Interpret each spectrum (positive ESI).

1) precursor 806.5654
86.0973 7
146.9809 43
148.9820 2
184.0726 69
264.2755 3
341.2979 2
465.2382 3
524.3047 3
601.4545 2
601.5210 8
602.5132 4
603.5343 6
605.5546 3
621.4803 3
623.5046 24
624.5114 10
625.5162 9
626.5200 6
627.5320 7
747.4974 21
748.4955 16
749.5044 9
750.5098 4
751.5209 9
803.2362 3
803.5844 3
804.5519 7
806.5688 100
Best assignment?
Likely formula C46H80NO8P ([M+H]+, ion C46H81NO8P+). Class: Glycerophospholipids. Estimated probability 0.91. tR 11.9 min.
Fragment ions: m/z 86.0973 C5H12N+; m/z 184.0726 C5H15NO4P+; m/z 465.2382 C25H38O6P+; m/z 602.5132 C38H68NO4+; m/z 603.5343 C39H71O4+; m/z 621.4803 C34H70O7P+; m/z 627.5320 C41H71O4+; m/z 747.4974 C43H72O8P+ (C3H9N lost); m/z 751.5209 C43H76O8P+ (C3H5N lost); m/z 806.5688 C46H81NO8P+ (precursor)

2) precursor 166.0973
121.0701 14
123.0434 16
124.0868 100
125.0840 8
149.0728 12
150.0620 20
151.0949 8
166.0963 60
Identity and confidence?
Likely formula C8H11N3O ([M+H]+, ion C8H12N3O+). Class: Organonitrogen compounds. Estimated probability 0.92. tR 13.3 min.
Fragment ions: m/z 123.0434 C5H5N3O+•; m/z 124.0868 C6H10N3+ (C2H2O lost); m/z 166.0963 C8H12N3O+ (precursor)
Structure candidates for C8H11N3O [M+H]+, most likely first: N-(2,5-dimethylpyrimidin-4-yl)acetamide, CC(=O)Nc1nc(C)ncc1C (in silico): 8%; N-(2,6-dimethylpyrimidin-4-yl)acetamide, CC(=O)Nc1cc(C)nc(C)n1 (in silico): 6%; N-(4,6-dimethylpyrimidin-2-yl)acetamide, CC(=O)Nc1nc(C)cc(C)n1: 6%; none of these: 80%

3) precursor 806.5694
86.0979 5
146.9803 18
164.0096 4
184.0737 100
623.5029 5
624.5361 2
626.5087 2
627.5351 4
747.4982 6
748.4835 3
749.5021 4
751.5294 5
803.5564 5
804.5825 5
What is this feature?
Likely formula C46H80NO8P ([M+H]+, ion C46H81NO8P+). Class: Glycerophospholipids. Estimated probability 0.90. tR 12.5 min.
Fragment ions: m/z 184.0737 C5H15NO4P+; m/z 747.4982 C43H72O8P+ (C3H9N lost)

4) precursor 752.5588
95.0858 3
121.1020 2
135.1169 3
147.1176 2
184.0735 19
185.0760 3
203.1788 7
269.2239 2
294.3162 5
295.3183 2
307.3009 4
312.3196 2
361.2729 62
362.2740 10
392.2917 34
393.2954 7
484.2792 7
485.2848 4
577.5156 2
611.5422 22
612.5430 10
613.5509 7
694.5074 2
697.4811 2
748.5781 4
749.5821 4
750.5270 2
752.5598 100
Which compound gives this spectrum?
Composition C43H79NO7P+; not identified further. Class: Glycerophospholipids. Estimated probability 1.00. tR 12.4 min.
Fragment ions: m/z 95.0858 C7H11+; m/z 135.1169 C10H15+; m/z 184.0735 C5H15NO4P+; m/z 203.1788 C15H23+; m/z 294.3162 C20H40N+; m/z 307.3009 C21H39O+; m/z 361.2729 C23H37O3+; m/z 484.2792 C25H43NO6P+; m/z 611.5422 C41H71O3+; m/z 613.5509 C41H73O3+; m/z 752.5598 C43H79NO7P+ (precursor)

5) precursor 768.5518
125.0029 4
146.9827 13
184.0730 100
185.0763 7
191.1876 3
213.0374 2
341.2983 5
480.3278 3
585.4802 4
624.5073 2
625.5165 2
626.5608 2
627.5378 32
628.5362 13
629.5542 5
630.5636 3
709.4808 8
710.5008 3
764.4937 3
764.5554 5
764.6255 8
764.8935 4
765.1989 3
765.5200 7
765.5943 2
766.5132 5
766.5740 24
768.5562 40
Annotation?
Composition C43H79NO8P+; not identified further. Class: Glycerophospholipids. Estimated probability 0.99. tR 12.0 min.
Fragment ions: m/z 146.9827 C4H4O4P+; m/z 184.0730 C5H15NO4P+; m/z 709.4808 C40H70O8P+ (C3H9N lost); m/z 768.5562 C43H79NO8P+ (precursor)

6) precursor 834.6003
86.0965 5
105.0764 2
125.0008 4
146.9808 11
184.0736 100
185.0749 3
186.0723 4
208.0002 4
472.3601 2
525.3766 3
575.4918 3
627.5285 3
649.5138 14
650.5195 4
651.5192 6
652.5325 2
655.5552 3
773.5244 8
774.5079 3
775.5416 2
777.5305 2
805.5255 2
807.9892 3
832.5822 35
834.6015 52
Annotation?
[M+H]+ of PC 40:6, C48H84NO8P. Estimated probability 0.92. tR 12.7 min.
Fragment ions: m/z 86.0965 C5H12N+; m/z 184.0736 C5H15NO4P+; m/z 834.6015 C48H85NO8P+ (precursor)

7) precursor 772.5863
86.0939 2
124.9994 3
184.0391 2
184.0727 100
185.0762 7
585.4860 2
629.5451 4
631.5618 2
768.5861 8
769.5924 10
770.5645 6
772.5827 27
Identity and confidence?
Composition C43H83NO8P+; not identified further. Class: Glycerophospholipids. Estimated probability 0.99. tR 12.6 min.
Fragment ions: m/z 184.0727 C5H15NO4P+; m/z 772.5827 C43H83NO8P+ (precursor)

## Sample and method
Sample origin: Mus musculus
MS platform: maXis
Study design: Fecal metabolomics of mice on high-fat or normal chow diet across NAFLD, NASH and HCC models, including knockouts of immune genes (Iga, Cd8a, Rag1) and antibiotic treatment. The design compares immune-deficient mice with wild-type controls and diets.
Extract: ethanol-water (9:1)
Health: NASH, lean
Time: 6 months
Treatment: normal chow diet
Material: feces
Antibiotics: none
Method: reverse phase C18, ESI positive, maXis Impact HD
Strain: C57Bl/6
Genotype: wild type
Data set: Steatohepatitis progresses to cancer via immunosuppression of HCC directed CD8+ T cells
